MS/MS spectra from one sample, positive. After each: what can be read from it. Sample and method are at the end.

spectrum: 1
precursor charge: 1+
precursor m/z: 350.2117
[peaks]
315.146 ... 8
279.173 ... 4
219.115 ... 18
199.099 ... 16 "C10H15O4+"
191.120 ... 38 "C11H15N2O+"
181.088 ... 19 "C10H13O3+"
165.055 ... 2
163.077 ... 3
153.093 ... 12 "C9H13O2+"
151.041 ... 2
149.061 ... 3
139.077 ... 5 "C8H11O2+"
137.061 ... 2
135.082 ... 15 "C9H11O+"
132.103 ... 3
131.072 ... 5 "C6H11O3+"
123.045 ... 3
121.066 ... 3
121.030 ... 2
120.082 ... 100 "C8H10N+"
117.071 ... 3
111.082 ... 3
109.066 ... 2
107.087 ... 4
103.055 ... 3
101.061 ... 2
99.045 ... 3
97.066 ... 2
93.071 ... 8 "C7H9+"
91.055 ... 4
86.097 ... 9 "C5H12N+"
81.071 ... 3
79.055 ... 3
67.055 ... 3
Assignment: Ion C18H28N3O4+, likely [M+H]+ of C18H27N3O4; structure open. Observed at 4.3 min.
Candidates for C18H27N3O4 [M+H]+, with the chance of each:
Ala-Phe-Leu, CC(C)CC(NC(=O)C(Cc1ccccc1)NC(=O)C(C)N)C(=O)O, p=8%
Ala-Phe-Ile, CCC(C)C(NC(=O)C(Cc1ccccc1)NC(=O)C(C)N)C(=O)O, p=4%
none of these, p=88%

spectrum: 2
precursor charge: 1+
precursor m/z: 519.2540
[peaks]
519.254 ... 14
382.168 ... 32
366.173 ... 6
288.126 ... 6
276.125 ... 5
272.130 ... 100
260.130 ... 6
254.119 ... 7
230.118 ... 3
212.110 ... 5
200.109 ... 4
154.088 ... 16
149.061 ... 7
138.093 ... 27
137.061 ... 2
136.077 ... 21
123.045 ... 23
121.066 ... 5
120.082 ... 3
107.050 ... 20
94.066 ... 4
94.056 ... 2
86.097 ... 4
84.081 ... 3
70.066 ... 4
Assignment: No confident match or formula. Observed at 4.4 min.

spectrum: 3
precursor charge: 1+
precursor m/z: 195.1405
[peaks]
195.140 ... 22 "precursor"
177.129 ... 22 "C12H17O+ (loss of H2O)"
177.093 ... 6
167.145 ... 8 "C11H19O+ (loss of CO)"
159.119 ... 13 "C12H15+ (loss of 2 H2O)"
153.093 ... 8 "C9H13O2+ (loss of C3H6)"
153.056 ... 7
149.134 ... 29 "C11H17+ (loss of CH2O2)"
149.097 ... 7 "C10H13O+ (loss of C2H6O)"
138.068 ... 16
135.119 ... 28
133.102 ... 10 "C10H13+ (loss of C2H6O2)"
133.087 ... 12
131.087 ... 13 "C10H11+ (loss of C2H8O2)"
121.102 ... 16 "C9H13+ (loss of C3H6O2)"
117.071 ... 11 "C9H9+ (loss of C3H10O2)"
116.969 ... 6
111.082 ... 8 "C7H11O+ (loss of C5H8O)"
109.102 ... 7 "C8H13+ (loss of C4H6O2)"
109.066 ... 7 "C7H9O+ (loss of C5H10O)"
107.087 ... 35 "C8H11+ (loss of C4H8O2)"
105.071 ... 10 "C8H9+ (loss of C4H10O2)"
97.066 ... 54 "C6H9O+ (loss of C6H10O)"
95.086 ... 48 "C7H11+"
95.050 ... 11 "C6H7O+"
93.071 ... 67 "C7H9+"
91.055 ... 20 "C7H7+"
89.061 ... 37
83.050 ... 41 "C5H7O+"
81.071 ... 100 "C6H9+"
79.055 ... 36 "C6H7+"
71.050 ... 9 "C4H7O+"
69.071 ... 11 "C5H9+"
67.055 ... 47 "C5H7+"
55.055 ... 17 "C4H7+"
55.019 ... 28 "C3H3O+"
Assignment: Ion formula C12H19O2+; adduct and structure open. Observed at 4.2 min.

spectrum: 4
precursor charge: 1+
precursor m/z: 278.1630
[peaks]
278.163 ... 7 "precursor"
243.125 ... 10 "C12H19O5+ (loss of H2O + NH3)"
233.134 ... 8
225.114 ... 17 "C12H17O4+ (loss of 2 H2O + NH3)"
215.130 ... 100 "C11H19O4+ (loss of CH5NO2)"
197.119 ... 72 "C11H17O3+ (loss of CH7NO3)"
189.115 ... 9
179.108 ... 14 "C11H15O2+ (loss of CH9NO4)"
171.103 ... 12 "C9H15O3+"
169.124 ... 6 "C10H17O2+"
153.093 ... 21 "C9H13O2+"
136.063 ... 8
133.102 ... 16 "C10H13+"
127.113 ... 11 "C8H15O+"
125.097 ... 22 "C8H13O+"
125.061 ... 13 "C7H9O2+"
123.082 ... 6 "C8H11O+"
115.076 ... 42 "C6H11O2+"
109.102 ... 13 "C8H13+"
109.066 ... 10 "C7H9O+"
107.087 ... 13 "C8H11+"
105.071 ... 12 "C8H9+"
101.061 ... 12 "C5H9O2+"
97.102 ... 18 "C7H13+"
97.066 ... 48 "C6H9O+"
93.071 ... 8 "C7H9+"
91.055 ... 18 "C7H7+"
83.086 ... 8 "C6H11+"
83.050 ... 6 "C5H7O+"
81.071 ... 12 "C6H9+"
79.055 ... 8 "C6H7+"
71.013 ... 24 "C3H3O2+"
69.070 ... 10 "C5H9+"
67.055 ... 14 "C5H7+"
57.034 ... 12 "C3H5O+"
55.055 ... 19 "C4H7+"
Assignment: Ion C12H24NO6+, likely [M+NH4]+ of C12H20O6; structure open. Observed at 4.4 min.
Candidates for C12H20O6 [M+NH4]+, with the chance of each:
O=C(O)CCCCCCCC(=O)CC(O)C(=O)O (in silico), p=13%
8-[(2S,4S)-2,4-dihydroxy-3-oxooxolan-2-yl]octanoic acid, O=C(O)CCCCCCCC1(O)OCC(O)C1=O, p=9%
none of these, p=78%

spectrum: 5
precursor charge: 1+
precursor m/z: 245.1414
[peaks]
245.141 ... 100 "precursor"
227.130 ... 30 "C12H19O4+ (loss of H2O)"
209.118 ... 4 "C12H17O3+ (loss of 2 H2O)"
191.108 ... 9 "C12H15O2+ (loss of 3 H2O)"
185.120 ... 8
181.124 ... 9 "C11H17O2+ (loss of CH2O2 + H2O)"
173.099 ... 4
163.113 ... 27 "C11H15O+ (loss of CH6O4)"
149.098 ... 8 "C10H13O+ (loss of C2H8O4)"
145.103 ... 15 "C11H13+"
139.113 ... 22 "C9H15O+"
135.118 ... 16 "C10H15+"
131.087 ... 7 "C10H11+"
129.071 ... 4 "C10H9+"
121.102 ... 70 "C9H13+"
119.087 ... 8 "C9H11+"
117.071 ... 4 "C9H9+"
111.118 ... 7 "C8H15+"
109.066 ... 4 "C7H9O+"
107.087 ... 12 "C8H11+"
107.050 ... 9 "C7H7O+"
105.071 ... 7 "C8H9+"
97.066 ... 8 "C6H9O+"
95.086 ... 12 "C7H11+"
93.071 ... 37 "C7H9+"
91.055 ... 8 "C7H7+"
86.097 ... 5
83.050 ... 6 "C5H7O+"
81.071 ... 25 "C6H9+"
79.055 ... 25 "C6H7+"
72.081 ... 10
71.050 ... 6 "C4H7O+"
69.071 ... 11 "C5H9+"
67.055 ... 18 "C5H7+"
55.055 ... 7 "C4H7+"
55.019 ... 4 "C3H3O+"
Assignment: Ion formula C12H21O5+; adduct and structure open. Another ion of the same compound would help confirm this. Observed at 4.3 min.

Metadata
Sample origin: Mus musculus
Acquired on: Q Exactive
Title: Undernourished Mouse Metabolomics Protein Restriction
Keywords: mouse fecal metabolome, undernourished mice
